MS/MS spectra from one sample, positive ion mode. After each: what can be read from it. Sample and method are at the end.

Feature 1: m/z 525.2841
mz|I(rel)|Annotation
217.1222|100.0|C14H17O2+
199.1114|11.3|C14H15O+
189.1272|12.4|C13H17O+
175.0752|26.4|C11H11O2+
173.0959|2.7|
161.0596|19.5|C10H9O2+
159.0804|3.8|
147.0803|23.9|C10H11O+
133.0647|2.6|
Ion C31H41O7+; neutral C31H40O7, RDBE 12; structure open. tR 660 s.

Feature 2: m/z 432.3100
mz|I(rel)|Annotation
432.3102|67.7|C26H42NO4+ (precursor)
414.2993|100.0|C26H40NO3+ (loss of H2O)
396.2888|23.6|C26H38NO2+ (loss of 2 H2O)
192.1377|21.5|C12H18NO+
179.1427|16.7|C12H19O+
151.1111|19.0|C10H15O+
121.1011|16.7|C9H13+
109.1011|20.1|C8H13+
98.0963|16.4|C6H12N+
95.0491|15.9|C6H7O+
Composition C26H42NO4+; not identified further. Estimated probability 1.00. tR 674 s.

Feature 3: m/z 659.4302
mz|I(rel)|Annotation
260.1722|28.9|
259.1693|27.8|
228.2033|25.2|
227.2004|22.1|
157.1010|20.3|C12H13+
121.1009|21.5|C9H13+
119.0853|22.1|C9H11+
109.1010|100.0|C8H13+
107.0854|19.9|C8H11+
89.0597|17.0|
[M+H]+ of C42H58O6. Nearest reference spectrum Fucoxanthin, CC(=O)OC1CC(C)(C)C(=C=CC(C)=CC=CC(C)=CC=CC=C(C)C=CC=C(C)C(=O)CC23OC2(C)CC(O)CC3(C)C)C(C)(O)C1; the fit is partial, so an isomer is as likely. tR 660 s.
